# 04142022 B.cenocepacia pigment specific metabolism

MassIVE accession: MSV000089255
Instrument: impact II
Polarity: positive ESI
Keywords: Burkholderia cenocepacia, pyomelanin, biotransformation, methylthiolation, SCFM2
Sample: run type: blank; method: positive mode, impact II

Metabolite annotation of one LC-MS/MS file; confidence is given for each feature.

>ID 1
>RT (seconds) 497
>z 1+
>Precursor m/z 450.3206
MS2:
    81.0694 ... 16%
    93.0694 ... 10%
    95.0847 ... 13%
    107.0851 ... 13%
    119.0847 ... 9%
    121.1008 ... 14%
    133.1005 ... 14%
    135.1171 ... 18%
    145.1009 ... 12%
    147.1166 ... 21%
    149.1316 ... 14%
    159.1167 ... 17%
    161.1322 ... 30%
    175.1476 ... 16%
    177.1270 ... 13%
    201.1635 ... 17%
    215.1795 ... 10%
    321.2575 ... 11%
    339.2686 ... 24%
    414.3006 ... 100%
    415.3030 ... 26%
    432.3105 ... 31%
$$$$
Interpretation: Formula C26H43NO5, ion [M+H]+. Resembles Glycoursodeoxycholic acid (CC(CCC(=O)NCC(=O)O)C1CCC2C3C(O)CC4CC(O)CCC4(C)C3CCC12C) but not peak for peak; possibly an isomer. The isomer glycodeoxycholic acid (CC(CCC(=O)NCC(=O)O)C1CCC2C3CCC4CC(O)CCC4(C)C3CC(O)C12C) fits about as well. (Lipids and lipid-like molecules > Steroids and steroid derivatives).
Peak formulas, by exact mass: 81.0694 = C6H9+; 93.0694 = C7H9+; 95.0847 = C7H11+; 107.0851 = C8H11+; 119.0847 = C9H11+; 121.1008 = C9H13+; 133.1005 = C10H13+; 135.1171 = C10H15+; 145.1009 = C11H13+; 147.1166 = C11H15+; 149.1316 = C11H17+; 159.1167 = C12H15+; 161.1322 = C12H17+; 175.1476 = C13H19+; 177.1270 = C12H17O+; 201.1635 = C15H21+; 215.1795 = C16H23+; 321.2575 = C24H33+; 414.3006 = C26H40NO3+ (loss of 2 H2O); 432.3105 = C26H42NO4+ (loss of H2O)

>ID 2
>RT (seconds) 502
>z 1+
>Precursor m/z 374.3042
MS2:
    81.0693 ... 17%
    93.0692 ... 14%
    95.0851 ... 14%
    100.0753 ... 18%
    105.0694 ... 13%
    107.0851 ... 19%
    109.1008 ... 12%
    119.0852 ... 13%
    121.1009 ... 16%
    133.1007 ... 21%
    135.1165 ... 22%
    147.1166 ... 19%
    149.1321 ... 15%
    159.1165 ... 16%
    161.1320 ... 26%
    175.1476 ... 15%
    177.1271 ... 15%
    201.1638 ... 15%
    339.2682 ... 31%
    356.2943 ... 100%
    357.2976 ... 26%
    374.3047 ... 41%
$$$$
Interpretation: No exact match. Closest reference: ChenoDeoxyCholic acid, CC(CCC(=O)O)C1CCC2C3C(O)CC4CC(O)CCC4(C)C3CCC12C ([M+H-H2O]+ 375.2894), shifted by -0.9840 (+HN -O). Ion formula C24H40NO2+. Probably O replaced by NH (such as acid to amide); the site is not known. Treat the relationship as a lead only.
Peak formulas, by exact mass: 81.0693 = C6H9+; 93.0692 = C7H9+; 95.0851 = C7H11+; 100.0753 = C5H10NO+; 105.0694 = C8H9+; 107.0851 = C8H11+; 109.1008 = C8H13+; 119.0852 = C9H11+; 121.1009 = C9H13+; 133.1007 = C10H13+; 135.1165 = C10H15+; 147.1166 = C11H15+; 149.1321 = C11H17+; 159.1165 = C12H15+; 161.1320 = C12H17+; 175.1476 = C13H19+; 177.1271 = C12H17O+; 201.1638 = C15H21+; 339.2682 = C24H35O+ (loss of H2O + NH3); 356.2943 = C24H38NO+ (loss of H2O); 374.3047 = precursor

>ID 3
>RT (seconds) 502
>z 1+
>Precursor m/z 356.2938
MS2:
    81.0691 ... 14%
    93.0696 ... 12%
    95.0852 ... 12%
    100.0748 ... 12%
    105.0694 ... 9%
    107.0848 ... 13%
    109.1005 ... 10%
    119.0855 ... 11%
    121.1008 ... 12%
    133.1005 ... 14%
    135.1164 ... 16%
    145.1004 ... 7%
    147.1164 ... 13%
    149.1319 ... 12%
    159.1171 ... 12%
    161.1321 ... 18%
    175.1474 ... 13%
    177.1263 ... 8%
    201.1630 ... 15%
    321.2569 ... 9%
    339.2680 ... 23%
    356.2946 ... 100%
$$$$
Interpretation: The ion is C24H38NO+. Likely class: Steroids and steroid derivatives. Confidence 0.99.
Peak formulas, by exact mass: 81.0691 = C6H9+; 93.0696 = C7H9+; 95.0852 = C7H11+; 100.0748 = C5H10NO+; 105.0694 = C8H9+; 107.0848 = C8H11+; 109.1005 = C8H13+; 119.0855 = C9H11+; 121.1008 = C9H13+; 133.1005 = C10H13+; 135.1164 = C10H15+; 145.1004 = C11H13+; 147.1164 = C11H15+; 149.1319 = C11H17+; 159.1171 = C12H15+; 161.1321 = C12H17+; 175.1474 = C13H19+; 177.1263 = C12H17O+; 201.1630 = C15H21+; 321.2569 = C24H33+ (loss of H2O + NH3); 339.2680 = C24H35O+ (loss of NH3); 356.2946 = precursor

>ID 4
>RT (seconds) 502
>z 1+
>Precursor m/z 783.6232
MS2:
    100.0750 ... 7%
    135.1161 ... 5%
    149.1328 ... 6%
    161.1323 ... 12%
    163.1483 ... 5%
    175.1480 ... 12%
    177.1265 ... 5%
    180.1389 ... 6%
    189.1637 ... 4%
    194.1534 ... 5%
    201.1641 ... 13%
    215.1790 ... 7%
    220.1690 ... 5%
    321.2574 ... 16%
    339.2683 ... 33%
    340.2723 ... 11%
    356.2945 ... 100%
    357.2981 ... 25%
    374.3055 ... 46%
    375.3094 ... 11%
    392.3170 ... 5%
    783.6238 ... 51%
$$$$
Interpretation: The ion is C48H83N2O6+. Likely class: Steroids and steroid derivatives. Confidence 0.94.
Peak formulas, by exact mass: 100.0750 = C5H10NO+; 135.1161 = C10H15+; 149.1328 = C11H17+; 161.1323 = C12H17+; 163.1483 = C12H19+; 175.1480 = C13H19+; 177.1265 = C12H17O+; 189.1637 = C14H21+; 194.1534 = C12H20NO+; 215.1790 = C16H23+; 220.1690 = C14H22NO+; 321.2574 = C24H33+; 339.2683 = C24H35O+; 356.2945 = C24H38NO+; 374.3055 = C24H40NO2+; 783.6238 = precursor

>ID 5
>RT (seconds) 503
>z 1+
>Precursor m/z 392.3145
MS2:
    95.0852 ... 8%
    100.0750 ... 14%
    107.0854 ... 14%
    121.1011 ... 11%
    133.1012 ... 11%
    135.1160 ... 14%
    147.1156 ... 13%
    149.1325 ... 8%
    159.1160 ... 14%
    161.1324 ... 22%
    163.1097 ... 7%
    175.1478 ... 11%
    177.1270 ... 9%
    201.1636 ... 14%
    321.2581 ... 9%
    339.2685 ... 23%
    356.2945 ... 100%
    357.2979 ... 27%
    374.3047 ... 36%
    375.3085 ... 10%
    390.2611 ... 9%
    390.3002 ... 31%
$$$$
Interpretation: Likely formula C24H41NO3 ([M+H]+, ion C24H42NO3+). Likely class: Steroids and steroid derivatives. Confidence 0.97.
Structure candidates for C24H41NO3 [M+H]+, most likely first: CC(CCC(N)=O)C1CCC2C3C(O)CC4CC(O)CCC4(C)C3CCC12C 0.16; CC(CCC(N)=O)C1CCC2C3CC(O)C4CC(O)CCC4(C)C3CCC12C (in silico) 0.11; CC(CCC(N)=O)C1CCC2C3CCC4CC(O)CCC4(C)C3CC(O)C12C 0.08; other 0.65
Peak formulas, by exact mass: 95.0852 = C7H11+; 100.0750 = C5H10NO+; 107.0854 = C8H11+; 121.1011 = C9H13+; 133.1012 = C10H13+; 135.1160 = C10H15+; 147.1156 = C11H15+; 149.1325 = C11H17+; 159.1160 = C12H15+; 161.1324 = C12H17+; 175.1478 = C13H19+; 177.1270 = C12H17O+; 201.1636 = C15H21+; 339.2685 = C24H35O+ (loss of 2 H2O + NH3); 356.2945 = C24H38NO+ (loss of 2 H2O); 374.3047 = C24H40NO2+ (loss of H2O)

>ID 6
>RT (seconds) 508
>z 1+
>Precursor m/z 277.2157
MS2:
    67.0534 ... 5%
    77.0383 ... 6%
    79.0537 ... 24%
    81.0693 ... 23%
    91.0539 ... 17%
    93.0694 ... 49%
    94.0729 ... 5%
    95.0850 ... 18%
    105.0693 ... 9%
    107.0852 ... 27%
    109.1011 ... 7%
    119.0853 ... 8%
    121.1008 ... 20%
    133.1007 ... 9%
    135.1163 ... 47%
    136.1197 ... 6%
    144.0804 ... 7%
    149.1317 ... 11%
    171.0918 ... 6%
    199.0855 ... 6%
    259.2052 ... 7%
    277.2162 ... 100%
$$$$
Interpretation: The ion is C18H29O2+. Likely class: Fatty Acyls. Confidence 1.00.
Peak formulas, by exact mass: 67.0534 = C5H7+; 77.0383 = C6H5+; 79.0537 = C6H7+; 81.0693 = C6H9+; 91.0539 = C7H7+; 93.0694 = C7H9+; 95.0850 = C7H11+; 105.0693 = C8H9+; 107.0852 = C8H11+; 109.1011 = C8H13+; 119.0853 = C9H11+; 121.1008 = C9H13+; 133.1007 = C10H13+; 135.1163 = C10H15+; 149.1317 = C11H17+; 259.2052 = C18H27O+ (loss of H2O); 277.2162 = precursor

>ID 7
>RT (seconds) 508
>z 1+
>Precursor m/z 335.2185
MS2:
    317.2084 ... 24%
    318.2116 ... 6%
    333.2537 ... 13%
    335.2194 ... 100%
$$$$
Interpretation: The ion is C18H32NaO4+. Confidence 0.94.
Peak formulas, by exact mass: 317.2084 = C18H30NaO3+ (loss of H2O); 335.2194 = precursor

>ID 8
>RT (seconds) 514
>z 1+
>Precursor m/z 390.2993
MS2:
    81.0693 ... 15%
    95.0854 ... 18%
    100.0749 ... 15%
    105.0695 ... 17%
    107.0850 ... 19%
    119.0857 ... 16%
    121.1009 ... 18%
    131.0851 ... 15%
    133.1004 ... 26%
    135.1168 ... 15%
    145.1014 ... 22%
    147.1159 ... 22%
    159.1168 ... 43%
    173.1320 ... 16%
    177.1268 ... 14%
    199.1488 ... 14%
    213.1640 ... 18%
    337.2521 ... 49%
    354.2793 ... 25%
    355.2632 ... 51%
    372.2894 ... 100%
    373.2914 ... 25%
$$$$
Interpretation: Level 3: related to the [M+H]+ ion of a known compound, CC(CCC(=O)O)C1CCC2C3CC(=O)C4CC(O)CCC4(C)C3CCC12C, with +HN -O (-0.9840 Da). So [M+H]+ of C24H39NO3. Treat the relationship as a lead only.
Peak formulas, by exact mass: 81.0693 = C6H9+; 95.0854 = C7H11+; 100.0749 = C5H10NO+; 105.0695 = C8H9+; 107.0850 = C8H11+; 119.0857 = C9H11+; 121.1009 = C9H13+; 133.1004 = C10H13+; 135.1168 = C10H15+; 145.1014 = C11H13+; 147.1159 = C11H15+; 159.1168 = C12H15+; 173.1320 = C13H17+; 177.1268 = C12H17O+; 213.1640 = C16H21+; 337.2521 = C24H33O+ (loss of 2 H2O + NH3); 354.2793 = C24H36NO+ (loss of 2 H2O); 355.2632 = C24H35O2+ (loss of H2O + NH3); 372.2894 = C24H38NO2+ (loss of H2O)

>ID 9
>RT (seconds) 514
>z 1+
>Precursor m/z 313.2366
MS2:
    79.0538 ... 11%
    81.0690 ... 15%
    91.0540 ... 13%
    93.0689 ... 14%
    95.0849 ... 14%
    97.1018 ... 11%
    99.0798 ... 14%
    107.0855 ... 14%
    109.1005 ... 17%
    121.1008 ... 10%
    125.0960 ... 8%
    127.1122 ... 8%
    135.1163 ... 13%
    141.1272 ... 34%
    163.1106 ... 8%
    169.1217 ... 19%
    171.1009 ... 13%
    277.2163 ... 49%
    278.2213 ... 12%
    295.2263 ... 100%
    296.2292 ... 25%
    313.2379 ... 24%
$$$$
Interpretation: The ion is C18H33O4+. Confidence 1.00.
Peak formulas, by exact mass: 79.0538 = C6H7+; 81.0690 = C6H9+; 91.0540 = C7H7+; 93.0689 = C7H9+; 95.0849 = C7H11+; 97.1018 = C7H13+; 99.0798 = C6H11O+; 107.0855 = C8H11+; 109.1005 = C8H13+; 121.1008 = C9H13+; 125.0960 = C8H13O+; 127.1122 = C8H15O+; 135.1163 = C10H15+; 141.1272 = C9H17O+; 163.1106 = C11H15O+; 169.1217 = C10H17O2+; 171.1009 = C9H15O3+; 277.2163 = C18H29O2+ (loss of 2 H2O); 295.2263 = C18H31O3+ (loss of H2O); 313.2379 = precursor

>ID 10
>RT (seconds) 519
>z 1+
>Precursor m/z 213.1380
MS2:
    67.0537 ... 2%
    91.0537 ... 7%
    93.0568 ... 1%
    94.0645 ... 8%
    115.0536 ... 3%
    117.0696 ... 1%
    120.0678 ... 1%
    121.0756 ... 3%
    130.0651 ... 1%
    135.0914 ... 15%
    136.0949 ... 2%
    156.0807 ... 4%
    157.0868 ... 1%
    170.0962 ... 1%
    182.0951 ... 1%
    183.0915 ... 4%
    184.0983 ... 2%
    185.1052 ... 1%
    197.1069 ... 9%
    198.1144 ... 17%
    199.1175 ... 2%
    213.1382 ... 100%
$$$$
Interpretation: Likely formula C14H16N2 ([M+H]+, ion C14H17N2+). Likely class: Diazines. Confidence 0.98.
Peak formulas, by exact mass: 67.0537 = C5H7+; 91.0537 = C7H7+; 94.0645 = C6H8N+; 115.0536 = C9H7+ (loss of C5H10N2); 117.0696 = C9H9+ (loss of C5H8N2); 121.0756 = C7H9N2+ (loss of C7H8); 130.0651 = C9H8N+ (loss of C5H9N); 135.0914 = C8H11N2+ (loss of C6H6); 156.0807 = C11H10N+ (loss of C3H7N); 170.0962 = C12H12N+ (loss of C2H5N); 182.0951 = C13H12N+ (loss of CH5N); 183.0915 = C12H11N2+ (loss of C2H6); 184.0983 = C12H12N2+•; 197.1069 = C13H13N2+ (loss of CH4); 198.1144 = C13H14N2+•; 213.1382 = precursor

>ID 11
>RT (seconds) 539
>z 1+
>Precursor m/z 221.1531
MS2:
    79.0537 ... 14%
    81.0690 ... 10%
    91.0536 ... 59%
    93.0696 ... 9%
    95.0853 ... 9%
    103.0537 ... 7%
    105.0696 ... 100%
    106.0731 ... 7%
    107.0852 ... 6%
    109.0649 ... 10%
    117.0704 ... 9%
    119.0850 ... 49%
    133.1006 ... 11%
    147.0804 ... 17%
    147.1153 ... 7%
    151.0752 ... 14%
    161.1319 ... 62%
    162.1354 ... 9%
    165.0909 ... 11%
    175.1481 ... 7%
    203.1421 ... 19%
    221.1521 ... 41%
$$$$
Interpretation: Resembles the [M+H-H2O]+ spectrum of a known compound (CC(=CCCC1(C)C2CCC(C2)C1(C)O)C(=O)O, m/z 235.1693); the precursor differs by -CH2. That gives C14H21O2+. The link is tentative.
Peak formulas, by exact mass: 79.0537 = C6H7+; 81.0690 = C6H9+; 91.0536 = C7H7+; 93.0696 = C7H9+; 95.0853 = C7H11+; 103.0537 = C8H7+; 105.0696 = C8H9+; 107.0852 = C8H11+; 109.0649 = C7H9O+; 117.0704 = C9H9+; 119.0850 = C9H11+; 133.1006 = C10H13+ (loss of C4H8O2); 147.0804 = C10H11O+ (loss of C4H10O); 151.0752 = C9H11O2+ (loss of C5H10); 161.1319 = C12H17+ (loss of C2H4O2); 165.0909 = C10H13O2+ (loss of C4H8); 175.1481 = C13H19+ (loss of CH2O2); 203.1421 = C14H19O+ (loss of H2O); 221.1521 = precursor

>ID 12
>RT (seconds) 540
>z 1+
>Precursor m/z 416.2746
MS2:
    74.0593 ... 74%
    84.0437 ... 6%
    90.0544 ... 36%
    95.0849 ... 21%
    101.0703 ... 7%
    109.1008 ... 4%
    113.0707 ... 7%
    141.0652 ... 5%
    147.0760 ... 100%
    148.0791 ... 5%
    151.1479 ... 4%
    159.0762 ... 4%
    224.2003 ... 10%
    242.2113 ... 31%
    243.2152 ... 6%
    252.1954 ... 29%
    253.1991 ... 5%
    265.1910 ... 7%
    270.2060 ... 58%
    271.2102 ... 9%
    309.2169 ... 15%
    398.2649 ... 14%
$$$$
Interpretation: Likely formula C20H37N3O6 ([M+H]+, ion C20H38N3O6+). Likely class: Carboxylic acids and derivatives. Confidence 0.99.
Peak formulas, by exact mass: 74.0593 = C3H8NO+; 84.0437 = C4H6NO+; 90.0544 = C3H8NO2+; 95.0849 = C7H11+; 101.0703 = C4H9N2O+; 109.1008 = C8H13+; 113.0707 = C5H9N2O+; 141.0652 = C6H9N2O2+; 147.0760 = C5H11N2O3+; 159.0762 = C6H11N2O3+; 224.2003 = C14H26NO+; 242.2113 = C14H28NO2+; 252.1954 = C15H26NO2+; 265.1910 = C15H25N2O2+; 270.2060 = C15H28NO3+; 309.2169 = C17H29N2O3+; 398.2649 = C20H36N3O5+ (loss of H2O)

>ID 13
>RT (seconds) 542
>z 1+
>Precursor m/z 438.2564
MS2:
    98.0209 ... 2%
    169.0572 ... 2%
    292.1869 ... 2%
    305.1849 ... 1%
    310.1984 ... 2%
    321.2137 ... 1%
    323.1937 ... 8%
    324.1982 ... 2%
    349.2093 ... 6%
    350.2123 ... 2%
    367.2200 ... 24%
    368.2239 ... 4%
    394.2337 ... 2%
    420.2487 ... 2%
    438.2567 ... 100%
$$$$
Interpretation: Likely formula C20H37N3O6 ([M+Na]+, ion C20H37N3NaO6+). Confidence 0.92.
Peak formulas, by exact mass: 98.0209 = C2H5NNaO2+; 169.0572 = C5H10N2NaO3+; 305.1849 = C17H25N2O3+; 310.1984 = C15H29NNaO4+; 323.1937 = C15H28N2NaO4+; 349.2093 = C17H30N2NaO4+ (loss of C3H7NO2); 438.2567 = precursor

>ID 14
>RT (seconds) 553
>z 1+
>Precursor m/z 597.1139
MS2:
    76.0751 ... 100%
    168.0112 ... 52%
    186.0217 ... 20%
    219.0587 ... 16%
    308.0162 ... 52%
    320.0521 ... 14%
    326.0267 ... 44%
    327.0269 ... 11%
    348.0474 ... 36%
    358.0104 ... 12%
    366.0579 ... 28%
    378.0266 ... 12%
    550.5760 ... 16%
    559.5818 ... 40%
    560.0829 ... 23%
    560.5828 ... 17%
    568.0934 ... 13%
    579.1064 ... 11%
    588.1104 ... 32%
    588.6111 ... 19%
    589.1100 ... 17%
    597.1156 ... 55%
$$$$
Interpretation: Formula only (level 4): C18H19F3N8O12, [M+H]+.
Peak formulas, by exact mass: 76.0751 = C3H10NO+; 560.0829 = C18H15F3N8O10+•; 597.1156 = precursor

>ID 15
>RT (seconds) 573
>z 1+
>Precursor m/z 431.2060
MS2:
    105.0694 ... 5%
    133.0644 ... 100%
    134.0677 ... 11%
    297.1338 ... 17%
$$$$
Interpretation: Likely formula C24H30O7 ([M+H]+, ion C24H31O7+). Likely class: Benzene and substituted derivatives. Confidence 0.92.
Peak formulas, by exact mass: 105.0694 = C8H9+; 133.0644 = C9H9O+

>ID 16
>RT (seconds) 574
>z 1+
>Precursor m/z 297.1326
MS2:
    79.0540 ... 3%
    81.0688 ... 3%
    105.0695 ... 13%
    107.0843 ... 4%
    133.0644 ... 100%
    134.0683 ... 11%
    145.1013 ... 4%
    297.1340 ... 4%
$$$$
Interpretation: Likely formula C15H20O6 ([M+H]+, ion C15H21O6+). Confidence 0.91.
Peak formulas, by exact mass: 105.0695 = C8H9+; 107.0843 = C8H11+; 133.0644 = C9H9O+; 297.1340 = precursor

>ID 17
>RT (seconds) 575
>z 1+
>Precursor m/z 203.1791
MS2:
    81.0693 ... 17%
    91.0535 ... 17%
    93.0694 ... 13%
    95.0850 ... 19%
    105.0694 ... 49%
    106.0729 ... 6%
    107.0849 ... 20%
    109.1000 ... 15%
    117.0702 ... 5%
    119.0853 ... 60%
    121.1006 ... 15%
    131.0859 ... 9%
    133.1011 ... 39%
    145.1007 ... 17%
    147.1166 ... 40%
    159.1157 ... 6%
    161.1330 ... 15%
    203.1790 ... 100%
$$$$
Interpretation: The ion is C15H23+. Confidence 1.00.
Peak formulas, by exact mass: 81.0693 = C6H9+; 91.0535 = C7H7+; 93.0694 = C7H9+; 95.0850 = C7H11+; 105.0694 = C8H9+ (loss of C7H14); 107.0849 = C8H11+ (loss of C7H12); 109.1000 = C8H13+ (loss of C7H10); 117.0702 = C9H9+ (loss of C6H14); 119.0853 = C9H11+ (loss of C6H12); 121.1006 = C9H13+ (loss of C6H10); 131.0859 = C10H11+ (loss of C5H12); 133.1011 = C10H13+ (loss of C5H10); 145.1007 = C11H13+ (loss of C4H10); 147.1166 = C11H15+ (loss of C4H8); 159.1157 = C12H15+ (loss of C3H8); 203.1790 = precursor

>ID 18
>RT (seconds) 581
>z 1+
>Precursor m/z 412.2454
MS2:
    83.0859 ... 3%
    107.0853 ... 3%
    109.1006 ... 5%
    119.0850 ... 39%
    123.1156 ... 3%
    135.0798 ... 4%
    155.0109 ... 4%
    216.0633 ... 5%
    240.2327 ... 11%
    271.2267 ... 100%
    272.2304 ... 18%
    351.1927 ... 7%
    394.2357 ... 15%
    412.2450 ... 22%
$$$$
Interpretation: Lipid: LPE 13:0 (C18H38NO7P, [M+H]+).
Peak formulas, by exact mass: 109.1006 = C8H13+; 119.0850 = C9H11+; 135.0798 = C9H11O+; 216.0633 = C5H15NO6P+; 271.2267 = C16H31O3+; 351.1927 = C16H32O6P+ (loss of C2H7NO); 412.2450 = precursor

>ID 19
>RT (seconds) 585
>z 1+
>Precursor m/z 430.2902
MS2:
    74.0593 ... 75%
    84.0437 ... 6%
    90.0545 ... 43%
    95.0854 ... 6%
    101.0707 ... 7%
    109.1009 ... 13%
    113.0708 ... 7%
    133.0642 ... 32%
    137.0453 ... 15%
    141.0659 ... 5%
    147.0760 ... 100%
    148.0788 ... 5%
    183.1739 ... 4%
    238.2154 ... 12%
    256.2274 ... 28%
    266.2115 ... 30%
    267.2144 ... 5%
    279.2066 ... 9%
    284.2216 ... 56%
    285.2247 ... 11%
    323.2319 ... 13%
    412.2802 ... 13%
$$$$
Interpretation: Likely formula C21H39N3O6 ([M+H]+, ion C21H40N3O6+). Likely class: Carboxylic acids and derivatives. Confidence 0.98.
Structure candidates for C21H39N3O6 [M+H]+, most likely first: CCCCCCCCCCCC(=O)NC(C(=O)NCC(=O)NC(C)C(=O)O)C(C)O (in silico) 0.16; other 0.84
Peak formulas, by exact mass: 74.0593 = C3H8NO+; 84.0437 = C4H6NO+; 90.0545 = C3H8NO2+; 95.0854 = C7H11+; 101.0707 = C4H9N2O+; 109.1009 = C8H13+; 113.0708 = C5H9N2O+; 133.0642 = C9H9O+; 141.0659 = C6H9N2O2+; 147.0760 = C5H11N2O3+; 183.1739 = C12H23O+; 238.2154 = C15H28NO+; 266.2115 = C16H28NO2+; 279.2066 = C16H27N2O2+; 284.2216 = C16H30NO3+; 323.2319 = C18H31N2O3+; 412.2802 = C21H38N3O5+ (loss of H2O)

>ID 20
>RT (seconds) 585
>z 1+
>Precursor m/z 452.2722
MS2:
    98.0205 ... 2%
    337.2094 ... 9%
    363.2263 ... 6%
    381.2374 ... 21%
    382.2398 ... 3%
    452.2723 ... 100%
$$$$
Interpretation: Likely formula C21H39N3O6 ([M+Na]+, ion C21H39N3NaO6+). Confidence 0.97.
Peak formulas, by exact mass: 98.0205 = C2H5NNaO2+; 337.2094 = C16H30N2NaO4+; 363.2263 = C20H31N2O4+ (loss of CH8NNaO2); 381.2374 = C20H33N2O5+ (loss of CH6NNaO); 452.2723 = precursor

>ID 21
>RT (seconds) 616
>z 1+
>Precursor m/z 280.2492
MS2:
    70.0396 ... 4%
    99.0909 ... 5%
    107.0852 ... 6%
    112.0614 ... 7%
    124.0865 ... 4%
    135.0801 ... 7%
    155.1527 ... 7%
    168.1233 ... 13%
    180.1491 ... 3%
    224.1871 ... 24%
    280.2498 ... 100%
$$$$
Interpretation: Likely formula C15H29N5 ([M+H]+, ion C15H30N5+). Likely class: Organonitrogen compounds. Confidence 0.97.
Peak formulas, by exact mass: 99.0909 = C5H11N2+; 107.0852 = C8H11+; 124.0865 = C6H10N3+; 168.1233 = C7H14N5+; 180.1491 = C10H18N3+; 224.1871 = C11H22N5+ (loss of C4H8); 280.2498 = precursor

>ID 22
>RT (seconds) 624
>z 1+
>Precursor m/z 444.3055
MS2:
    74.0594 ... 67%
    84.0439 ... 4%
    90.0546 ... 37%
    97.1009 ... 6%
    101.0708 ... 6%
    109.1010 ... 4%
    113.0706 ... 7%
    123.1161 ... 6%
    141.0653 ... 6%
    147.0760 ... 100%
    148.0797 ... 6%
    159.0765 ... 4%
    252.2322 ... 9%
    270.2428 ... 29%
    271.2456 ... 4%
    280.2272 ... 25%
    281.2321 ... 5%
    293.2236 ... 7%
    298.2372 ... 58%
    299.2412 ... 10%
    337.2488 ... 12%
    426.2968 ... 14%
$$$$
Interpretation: Likely formula C22H41N3O6 ([M+H]+, ion C22H42N3O6+). Likely class: Carboxylic acids and derivatives. Confidence 0.99.
Peak formulas, by exact mass: 74.0594 = C3H8NO+; 84.0439 = C4H6NO+; 90.0546 = C3H8NO2+; 97.1009 = C7H13+; 101.0708 = C4H9N2O+; 109.1010 = C8H13+; 113.0706 = C5H9N2O+; 123.1161 = C9H15+; 141.0653 = C6H9N2O2+; 147.0760 = C5H11N2O3+; 252.2322 = C16H30NO+; 270.2428 = C16H32NO2+; 280.2272 = C17H30NO2+; 298.2372 = C17H32NO3+; 337.2488 = C19H33N2O3+

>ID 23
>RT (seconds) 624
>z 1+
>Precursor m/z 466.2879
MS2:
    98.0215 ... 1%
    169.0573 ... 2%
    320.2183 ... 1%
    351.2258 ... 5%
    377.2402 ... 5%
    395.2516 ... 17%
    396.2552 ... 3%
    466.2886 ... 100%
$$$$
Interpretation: Likely formula C22H41N3O6 ([M+Na]+, ion C22H41N3NaO6+). Confidence 0.96.
Peak formulas, by exact mass: 98.0215 = C2H5NNaO2+; 169.0573 = C5H10N2NaO3+; 320.2183 = C17H31NNaO3+; 351.2258 = C19H31N2O4+; 377.2402 = C19H34N2NaO4+ (loss of C3H7NO2); 466.2886 = precursor

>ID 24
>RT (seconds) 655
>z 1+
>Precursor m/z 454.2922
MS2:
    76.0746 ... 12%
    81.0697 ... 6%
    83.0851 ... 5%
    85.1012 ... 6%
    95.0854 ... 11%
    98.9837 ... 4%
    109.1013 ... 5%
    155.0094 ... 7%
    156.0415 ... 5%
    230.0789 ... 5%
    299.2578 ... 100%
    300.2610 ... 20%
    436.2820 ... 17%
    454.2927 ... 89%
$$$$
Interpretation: Likely formula C21H44NO7P ([M+H]+, ion C21H45NO7P+). Likely class: Glycerophospholipids. Confidence 0.99.
Structure candidates for C21H44NO7P [M+H]+, most likely first: CCC(C)CCCCCCCCCCC(=O)OCC(O)COP(=O)(O)OCCNC 0.33; CCCCCCCCCCCCCCC(=O)OCC(O)COP(=O)(O)OCCNC (in silico) 0.13; other 0.54
Peak formulas, by exact mass: 76.0746 = C3H10NO+; 81.0697 = C6H9+; 83.0851 = C6H11+; 85.1012 = C6H13+; 95.0854 = C7H11+; 109.1013 = C8H13+; 155.0094 = C3H8O5P+; 156.0415 = C3H11NO4P+; 230.0789 = C6H17NO6P+; 299.2578 = C18H35O3+; 436.2820 = C21H43NO6P+ (loss of H2O); 454.2927 = precursor

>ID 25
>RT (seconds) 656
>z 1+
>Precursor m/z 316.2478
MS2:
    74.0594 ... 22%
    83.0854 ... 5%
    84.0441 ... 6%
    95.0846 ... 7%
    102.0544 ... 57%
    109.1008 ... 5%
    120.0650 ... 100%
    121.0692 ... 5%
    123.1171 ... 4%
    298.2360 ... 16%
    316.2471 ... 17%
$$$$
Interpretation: The ion is C17H34NO4+. Likely class: Carboxylic acids and derivatives. Confidence 1.00.
Peak formulas, by exact mass: 74.0594 = C3H8NO+; 83.0854 = C6H11+; 84.0441 = C4H6NO+; 95.0846 = C7H11+; 102.0544 = C4H8NO2+; 109.1008 = C8H13+; 120.0650 = C4H10NO3+; 123.1171 = C9H15+; 298.2360 = C17H32NO3+ (loss of H2O); 316.2471 = precursor
